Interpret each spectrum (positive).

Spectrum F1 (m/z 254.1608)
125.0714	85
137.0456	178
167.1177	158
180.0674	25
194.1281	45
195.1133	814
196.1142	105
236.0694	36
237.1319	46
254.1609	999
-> Ion C11H20N5O2+, likely [M+H]+ of C11H19N5O2; structure open. Class: Carboxylic acids and derivatives. Confidence 0.94. Eluted at 1.2 min.
Ranked candidates for C11H19N5O2 [M+H]+: Verpacamide A, NC(N)=NCCCC1NC(=O)C2CCCN2C1=O: 0.30; not listed: 0.70
Peaks: 125.0714: C6H9N2O+; 137.0456: C5H5N4O+; 167.1177: C9H15N2O+ (loss of C2H5N3O); 194.1281: C10H16N3O+ (loss of CH4N2O); 195.1133: C10H15N2O2+ (loss of CH5N3); 254.1609: precursor

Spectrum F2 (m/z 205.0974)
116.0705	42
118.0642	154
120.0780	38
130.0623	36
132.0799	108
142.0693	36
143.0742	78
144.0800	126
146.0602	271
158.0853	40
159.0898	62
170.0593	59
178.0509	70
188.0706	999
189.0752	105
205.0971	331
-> Tentative: Tryptophan (C11H12N2O2, [M+H]+), NC(Cc1c[nH]c2ccccc12)C(=O)O, or a close isomer. The isomer O=C(O)CNCc1c[nH]c2ccccc12 fits about as well. Class: Organoheterocyclic compounds / Indoles and derivatives. Eluted at 1.4 min.
Peaks: 118.0642: C8H8N+ (loss of C3H5NO2); 132.0799: C9H10N+ (loss of C2H3NO2); 144.0800: C10H10N+ (loss of CH3NO2); 146.0602: C9H8NO+ (loss of C2H5NO); 170.0593: C11H8NO+ (loss of H2O + NH3); 188.0706: C11H10NO2+ (loss of NH3); 205.0971: precursor

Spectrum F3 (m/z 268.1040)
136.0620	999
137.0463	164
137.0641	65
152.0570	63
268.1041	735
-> [M+H]+ of C10H13N5O4: Adenosine, Nc1ncnc2c1ncn2C1OC(CO)C(O)C1O. Confidence 0.92. Eluted at 0.8 min.
Ranked candidates for C10H13N5O4 [M+H]+: Adenosine, Nc1ncnc2c1ncn2C1OC(CO)C(O)C1O: 0.92; not listed: 0.08
Peaks: 136.0620: C5H6N5+ protonated adenine; 137.0463: C5H5N4O+; 152.0570: C5H6N5O+; 268.1041: precursor

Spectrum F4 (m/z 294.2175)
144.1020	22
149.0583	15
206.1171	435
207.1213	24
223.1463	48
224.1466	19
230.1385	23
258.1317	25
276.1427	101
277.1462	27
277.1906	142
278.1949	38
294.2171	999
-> Ion C16H28N3O2+, likely [M+H]+ of C16H27N3O2; structure open. Confidence 0.92. Eluted at 0.9 min.
Peaks: 144.1020: C7H14NO2+; 206.1171: C12H16NO2+ (loss of C4H12N2); 277.1906: C16H25N2O2+ (loss of NH3); 294.2171: precursor

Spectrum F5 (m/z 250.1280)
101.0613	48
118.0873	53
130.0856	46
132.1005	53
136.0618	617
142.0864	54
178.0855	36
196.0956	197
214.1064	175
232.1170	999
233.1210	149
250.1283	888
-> Ion C10H20NO6+, likely [M+H]+ of C10H19NO6; structure open. Confidence 0.94. Eluted at 0.3 min.
Ranked candidates for C10H19NO6 [M+H]+: O=C(O)CCCCNCC(=O)C(O)C(O)CO (in silico): 0.13; O=C(O)CCCCNCC1(O)OCC(O)C1O: 0.05; not listed: 0.82
Peaks: 118.0873: C5H12NO2+; 130.0856: C6H12NO2+; 142.0864: C7H12NO2+; 196.0956: C10H14NO3+ (loss of 3 H2O); 214.1064: C10H16NO4+ (loss of 2 H2O); 232.1170: C10H18NO5+ (loss of H2O); 250.1283: precursor

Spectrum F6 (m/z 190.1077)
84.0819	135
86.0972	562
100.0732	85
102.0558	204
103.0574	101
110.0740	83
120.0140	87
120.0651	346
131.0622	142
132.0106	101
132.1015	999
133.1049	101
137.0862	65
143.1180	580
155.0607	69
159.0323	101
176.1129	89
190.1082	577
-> Composition C8H16NO4+; not identified further. Class: Carboxylic acids and derivatives. Confidence 1.00. Eluted at 1.2 min.
Peaks: 84.0819: C5H10N+; 86.0972: C5H12N+; 102.0558: C4H8NO2+ (loss of C4H8O2); 120.0651: C4H10NO3+ (loss of C4H6O); 132.1015: C6H14NO2+ (loss of C2H2O2); 190.1082: precursor

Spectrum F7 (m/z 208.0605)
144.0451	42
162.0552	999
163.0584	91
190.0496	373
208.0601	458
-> Composition C10H10NO4+; not identified further. Confidence 1.00. Eluted at 1.6 min.
Peaks: 144.0451: C9H6NO+ (loss of CH2O2 + H2O); 162.0552: C9H8NO2+ (loss of CH2O2); 190.0496: C10H8NO3+ (loss of H2O); 208.0601: precursor

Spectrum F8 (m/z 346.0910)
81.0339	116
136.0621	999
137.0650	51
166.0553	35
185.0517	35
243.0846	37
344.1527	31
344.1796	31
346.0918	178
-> Ion C11H17N5O6P+, likely [M+H]+ of C11H16N5O6P; structure open. Confidence 0.91. Eluted at 1.1 min.
Ranked candidates for C11H16N5O6P [M+H]+: COC1CC(n2cnc3c(N)ncnc32)OC1COP(=O)(O)O: 0.18; COP(=O)(O)OCC1OC(n2cnc3c(N)ncnc32)CC1O: 0.15; not listed: 0.67
Peaks: 81.0339: C5H5O+; 136.0621: C5H6N5+; 346.0918: precursor

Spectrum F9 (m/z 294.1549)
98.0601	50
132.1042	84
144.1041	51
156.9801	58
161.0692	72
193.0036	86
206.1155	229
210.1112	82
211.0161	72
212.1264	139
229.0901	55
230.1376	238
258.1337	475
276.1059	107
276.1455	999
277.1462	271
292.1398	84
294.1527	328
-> Ion C12H24NO7+, likely [M+H]+ of C12H23NO7; structure open. Confidence 0.84. Eluted at 0.5 min.
Peaks: 98.0601: C5H8NO+; 210.1112: C11H16NO3+ (loss of CH8O4); 212.1264: C11H18NO3+ (loss of CH6O4); 230.1376: C11H20NO4+ (loss of CH2O2 + H2O); 258.1337: C12H20NO5+ (loss of 2 H2O); 276.1455: C12H22NO6+ (loss of H2O); 294.1527: precursor

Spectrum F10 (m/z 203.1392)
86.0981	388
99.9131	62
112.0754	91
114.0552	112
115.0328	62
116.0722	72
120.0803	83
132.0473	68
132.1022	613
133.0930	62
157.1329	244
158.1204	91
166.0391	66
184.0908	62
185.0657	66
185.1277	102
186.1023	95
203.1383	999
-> Ion C9H19N2O3+, likely [M+H]+ of C9H18N2O3; structure open. Class: Carboxylic acids and derivatives. Confidence 0.91. Eluted at 1.2 min.
Ranked candidates for C9H18N2O3 [M+H]+: Ala-Ile, CCC(C)C(NC(=O)C(C)N)C(=O)O: 0.31; Ala-Leu, CC(C)CC(NC(=O)C(C)N)C(=O)O: 0.16; not listed: 0.53
Peaks: 112.0754: C6H10NO+ (loss of C3H9NO2); 114.0552: C5H8NO2+ (loss of C4H11NO); 120.0803: C8H10N+ (loss of CH9NO3); 132.1022: C6H14NO2+ (loss of C3H5NO); 157.1329: C8H17N2O+ (loss of CH2O2); 185.1277: C9H17N2O2+ (loss of H2O); 203.1383: precursor

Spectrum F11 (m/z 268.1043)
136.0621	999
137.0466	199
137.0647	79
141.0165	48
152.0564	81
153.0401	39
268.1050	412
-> [M+H]+ of C10H13N5O4: Adenosine, Nc1ncnc2c1ncn2C1OC(CO)C(O)C1O. Class: Purine nucleosides. Confidence 0.91. Eluted at 0.4 min.
Ranked candidates for C10H13N5O4 [M+H]+: Adenosine, Nc1ncnc2c1ncn2C1OC(CO)C(O)C1O: 0.91; not listed: 0.09
Peaks: 136.0621: C5H6N5+ protonated adenine; 137.0466: C5H5N4O+; 152.0564: C5H6N5O+; 268.1050: precursor

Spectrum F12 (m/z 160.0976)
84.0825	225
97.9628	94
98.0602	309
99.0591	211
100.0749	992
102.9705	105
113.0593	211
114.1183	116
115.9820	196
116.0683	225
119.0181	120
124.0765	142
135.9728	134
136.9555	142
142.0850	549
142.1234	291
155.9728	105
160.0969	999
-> Composition C7H14NO3+; not identified further. Confidence 0.98. Eluted at 0.7 min.
Ranked candidates for C7H13NO3 [M+H]+: COC(=O)C1CC(O)CCN1: 0.10; C2:0 N-Acyl 5-aminovaleric acid, CC(=O)NCCCCC(=O)O: 0.07; methyl 5-hydroxypiperidine-2-carboxylate, COC(=O)C1CCC(O)CN1: 0.03; not listed: 0.80
Peaks: 98.0602: C5H8NO+ (loss of C2H6O2); 100.0749: C5H10NO+ (loss of C2H4O2); 113.0593: C6H9O2+ (loss of CH5NO); 124.0765: C7H10NO+ (loss of 2 H2O); 142.0850: C7H12NO2+ (loss of H2O); 160.0969: precursor

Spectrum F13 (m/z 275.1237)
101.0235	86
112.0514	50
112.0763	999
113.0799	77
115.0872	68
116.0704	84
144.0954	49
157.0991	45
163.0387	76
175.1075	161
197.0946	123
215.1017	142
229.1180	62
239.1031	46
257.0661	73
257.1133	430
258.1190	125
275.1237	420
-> Ion C11H19N2O6+, likely [M+H]+ of C11H18N2O6; structure open. Class: Carboxylic acids and derivatives. Confidence 0.94. Eluted at 1.2 min.
Ranked candidates for C11H18N2O6 [M+H]+: CC(=O)NCCCC(NC(=O)CCC(=O)O)C(=O)O (in silico): 0.16; CC(=O)NC(CCCNC(=O)CCC(=O)O)C(=O)O (in silico): 0.05; not listed: 0.79
Peaks: 101.0235: C4H5O3+; 112.0763: C6H10NO+; 115.0872: C5H11N2O+; 116.0704: C5H10NO2+; 163.0387: C9H7O3+; 175.1075: C7H15N2O3+; 215.1017: C9H15N2O4+ (loss of C2H4O2); 229.1180: C10H17N2O4+ (loss of CH2O2); 239.1031: C11H15N2O4+ (loss of 2 H2O); 257.1133: C11H17N2O5+ (loss of H2O); 275.1237: precursor

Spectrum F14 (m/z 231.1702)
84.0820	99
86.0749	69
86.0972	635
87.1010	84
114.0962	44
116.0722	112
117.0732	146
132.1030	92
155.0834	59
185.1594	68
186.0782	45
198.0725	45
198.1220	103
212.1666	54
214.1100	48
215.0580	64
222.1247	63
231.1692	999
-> Ion C11H23N2O3+, likely [M+H]+ of C11H22N2O3; structure open. Class: Carboxylic acids and derivatives. Confidence 0.95. Eluted at 1.4 min.
Peaks: 84.0820: C5H10N+; 86.0972: C5H12N+; 132.1030: C6H14NO2+ (loss of C5H9NO); 231.1692: precursor

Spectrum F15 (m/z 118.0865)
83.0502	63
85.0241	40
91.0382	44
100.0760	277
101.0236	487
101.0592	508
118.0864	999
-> Composition C5H12NO2+; not identified further. Confidence 0.92. Eluted at 0.5 min.
Peaks: 83.0502: C5H7O+ (loss of H2O + NH3); 100.0760: C5H10NO+ (loss of H2O); 101.0592: C5H9O2+ (loss of NH3); 118.0864: precursor

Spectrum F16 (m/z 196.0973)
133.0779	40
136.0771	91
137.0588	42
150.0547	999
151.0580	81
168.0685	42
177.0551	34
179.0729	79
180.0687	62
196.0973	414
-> Ion C10H14NO3+, likely [M+H]+ of C10H13NO3; structure open. Confidence 0.98. Eluted at 1.4 min.
Peaks: 137.0588: C8H9O2+ (loss of C2H5NO); 150.0547: C8H8NO2+ (loss of C2H6O); 196.0973: precursor

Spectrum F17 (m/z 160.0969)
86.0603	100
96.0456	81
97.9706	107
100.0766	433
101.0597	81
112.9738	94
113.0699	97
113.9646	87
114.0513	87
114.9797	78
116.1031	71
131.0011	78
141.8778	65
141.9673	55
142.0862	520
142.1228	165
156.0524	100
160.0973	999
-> Ion C7H14NO3+, likely [M+H]+ of C7H13NO3; structure open. Confidence 0.90. Eluted at 0.7 min.
Peaks: 86.0603: C4H8NO+ (loss of C3H6O2); 96.0456: C5H6NO+ (loss of C2H8O2); 100.0766: C5H10NO+ (loss of C2H4O2); 101.0597: C5H9O2+ (loss of C2H5NO); 142.0862: C7H12NO2+ (loss of H2O); 160.0973: precursor

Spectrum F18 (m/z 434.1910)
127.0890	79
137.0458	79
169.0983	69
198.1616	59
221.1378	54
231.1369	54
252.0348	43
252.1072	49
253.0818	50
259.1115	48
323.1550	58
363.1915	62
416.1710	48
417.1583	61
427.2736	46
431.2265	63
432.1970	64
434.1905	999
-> Unknown. Eluted at 1.0 min.

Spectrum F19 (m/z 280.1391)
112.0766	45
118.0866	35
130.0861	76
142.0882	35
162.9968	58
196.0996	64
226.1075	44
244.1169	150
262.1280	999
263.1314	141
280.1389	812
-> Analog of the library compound (CC(CO)NC(C=O)C(O)C(O)C(O)CO); mass difference +42.0106, +C2H2O. That gives C11H21NO7 ([M+H]+). The scaffold is a hypothesis. Eluted at 0.4 min.
Peaks: 112.0766: C6H10NO+; 118.0866: C5H12NO2+; 130.0861: C6H12NO2+; 226.1075: C11H16NO4+ (loss of 3 H2O); 244.1169: C11H18NO5+ (loss of 2 H2O); 262.1280: C11H20NO6+ (loss of H2O); 280.1389: precursor

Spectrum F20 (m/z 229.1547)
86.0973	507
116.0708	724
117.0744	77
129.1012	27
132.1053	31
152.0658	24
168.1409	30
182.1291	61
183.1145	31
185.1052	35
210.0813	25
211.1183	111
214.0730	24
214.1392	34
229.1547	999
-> Ion C11H21N2O3+, likely [M+H]+ of C11H20N2O3; structure open. Class: Carboxylic acids and derivatives. Confidence 0.93. Eluted at 1.5 min.
Ranked candidates for C11H20N2O3 [M+H]+: H-Ile-Pro-OH, CCC(C)C(N)C(=O)N1CCCC1C(=O)O: 0.13; Leucylproline, CC(C)CC(N)C(=O)N1CCCC1C(=O)O: 0.09; not listed: 0.78
Peaks: 86.0973: C5H12N+; 116.0708: C5H10NO2+; 229.1547: precursor

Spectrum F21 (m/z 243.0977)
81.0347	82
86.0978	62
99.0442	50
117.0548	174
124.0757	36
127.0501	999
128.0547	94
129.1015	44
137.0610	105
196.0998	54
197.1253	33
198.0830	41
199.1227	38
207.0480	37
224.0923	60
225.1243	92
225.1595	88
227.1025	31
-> Ion C10H15N2O5+, likely [M+H]+ of C10H14N2O5; structure open. Confidence 0.90. Eluted at 1.3 min.
Ranked candidates for C10H14N2O5 [M+H]+: Thymidine, Cc1cn(C2CC(O)C(CO)O2)c(=O)[nH]c1=O: 0.10; Cc1cn(C2OCC(O)C2CO)c(=O)nc1O: 0.04; 5-Methyl-3-deoxyuridine, Cc1cn(C2OC(CO)CC2O)c(=O)[nH]c1=O: 0.03; not listed: 0.83
Peaks: 81.0347: C5H5O+; 99.0442: C5H7O2+; 117.0548: C5H9O3+; 127.0501: C5H7N2O2+; 129.1015: C6H13N2O+

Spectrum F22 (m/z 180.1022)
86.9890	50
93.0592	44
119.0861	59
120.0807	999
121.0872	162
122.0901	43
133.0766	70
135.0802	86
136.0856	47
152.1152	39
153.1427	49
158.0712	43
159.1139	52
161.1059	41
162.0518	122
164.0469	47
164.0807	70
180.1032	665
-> Ion C10H14NO2+, likely [M+H]+ of C10H13NO2; structure open. Confidence 0.97. Eluted at 1.6 min.
Ranked candidates for C10H13NO2 [M+H]+: Methyl l-phenylalaninate, COC(=O)C(N)Cc1ccccc1: 0.13; not listed: 0.87
Peaks: 119.0861: C9H11+ (loss of CH3NO2); 120.0807: C8H10N+ (loss of C2H4O2); 135.0802: C9H11O+ (loss of CH3NO); 180.1032: precursor

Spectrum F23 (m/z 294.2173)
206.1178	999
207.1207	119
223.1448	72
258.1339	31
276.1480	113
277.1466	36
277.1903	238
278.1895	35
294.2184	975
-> Ion C16H28N3O2+, likely [M+H]+ of C16H27N3O2; structure open. Confidence 0.92. Eluted at 0.9 min.
Peaks: 206.1178: C12H16NO2+ (loss of C4H12N2); 223.1448: C12H19N2O2+ (loss of C4H9N); 277.1903: C16H25N2O2+ (loss of NH3); 294.2184: precursor

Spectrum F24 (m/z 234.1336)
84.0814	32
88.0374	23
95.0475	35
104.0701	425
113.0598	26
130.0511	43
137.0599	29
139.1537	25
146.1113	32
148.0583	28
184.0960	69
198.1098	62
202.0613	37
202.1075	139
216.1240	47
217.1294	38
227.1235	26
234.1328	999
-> Ion C10H20NO5+, likely [M+H]+ of C10H19NO5; structure open. Confidence 0.91. Eluted at 1.7 min.
Ranked candidates for C10H19NO5 [M+H]+: Hopantenic acid, CC(C)(CO)C(O)C(=O)NCCCC(=O)O: 0.25; Methyl pantothenate, COC(=O)CCNC(=O)C(O)C(C)(C)CO: 0.11; not listed: 0.64
Peaks: 84.0814: C5H10N+; 104.0701: C4H10NO2+; 113.0598: C6H9O2+; 137.0599: C8H9O2+ (loss of C2H11NO3); 184.0960: C9H14NO3+ (loss of CH6O2); 202.1075: C9H16NO4+ (loss of CH4O); 216.1240: C10H18NO4+ (loss of H2O); 234.1328: precursor

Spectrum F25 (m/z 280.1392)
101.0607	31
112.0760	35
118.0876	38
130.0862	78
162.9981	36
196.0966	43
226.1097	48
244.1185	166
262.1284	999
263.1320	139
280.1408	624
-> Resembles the [M+H]+ spectrum of a known compound (CC(CO)NC(C=O)C(O)C(O)C(O)CO, m/z 238.1285); the precursor differs by +C2H2O. So [M+H]+ of C11H21NO7. The link is tentative. Eluted at 0.3 min.
Peaks: 112.0760: C6H10NO+; 130.0862: C6H12NO2+; 196.0966: C10H14NO3+ (loss of CH8O4); 244.1185: C11H18NO5+ (loss of 2 H2O); 262.1284: C11H20NO6+ (loss of H2O); 280.1408: precursor

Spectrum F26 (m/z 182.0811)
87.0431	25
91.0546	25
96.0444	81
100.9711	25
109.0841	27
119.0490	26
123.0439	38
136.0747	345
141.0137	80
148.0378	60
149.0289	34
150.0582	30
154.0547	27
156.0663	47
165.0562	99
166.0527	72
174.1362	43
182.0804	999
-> Ion C9H12NO3+, likely [M+H]+ of C9H11NO3; structure open. Confidence 0.94. Eluted at 0.4 min.
Ranked candidates for C9H11NO3 [M+H]+: Tyrosine, NC(Cc1ccc(O)cc1)C(=O)O: 0.25; not listed: 0.75
Peaks: 87.0431: C4H7O2+ (loss of C5H5NO); 91.0546: C7H7+ (loss of C2H5NO3); 96.0444: C5H6NO+ (loss of C4H6O2); 119.0490: C8H7O+ (loss of CH5NO2); 123.0439: C7H7O2+ (loss of C2H5NO); 136.0747: C8H10NO+ (loss of CH2O2); 156.0663: C7H10NO3+ (loss of C2H2); 182.0804: precursor

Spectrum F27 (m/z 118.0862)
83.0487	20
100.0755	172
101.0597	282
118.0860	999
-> Composition C5H12NO2+; not identified further. Confidence 1.00. Eluted at 0.3 min.
Peaks: 83.0487: C5H7O+ (loss of H2O + NH3); 100.0755: C5H10NO+ (loss of H2O); 101.0597: C5H9O2+ (loss of NH3); 118.0860: precursor

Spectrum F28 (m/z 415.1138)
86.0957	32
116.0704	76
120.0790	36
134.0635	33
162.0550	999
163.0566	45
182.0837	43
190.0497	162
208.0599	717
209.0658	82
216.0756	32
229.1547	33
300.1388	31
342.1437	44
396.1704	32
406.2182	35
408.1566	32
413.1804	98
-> Composition C20H19N2O8+; not identified further. Confidence 0.98. Eluted at 1.7 min.
Peaks: 116.0704: C5H10NO2+; 162.0550: C9H8NO2+; 190.0497: C10H8NO3+; 208.0599: C10H10NO4+

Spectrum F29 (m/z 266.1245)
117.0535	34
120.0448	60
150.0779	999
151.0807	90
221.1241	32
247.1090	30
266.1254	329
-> Ion C11H16N5O3+, likely [M+H]+ of C11H15N5O3; structure open. Confidence 0.92. Eluted at 1.3 min.
Ranked candidates for C11H15N5O3 [M+H]+: N6-Methyl-deoxyadenosine, CNc1ncnc2c1ncn2C1CC(O)C(CO)O1: 0.21; not listed: 0.79
Peaks: 120.0448: C7H6NO+; 150.0779: C6H8N5+; 266.1254: precursor

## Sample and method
Source: Mus musculus
Mass spectrometer: maXis
Run details: treatment: poly I:C, Streptococcus; material: cecum
Data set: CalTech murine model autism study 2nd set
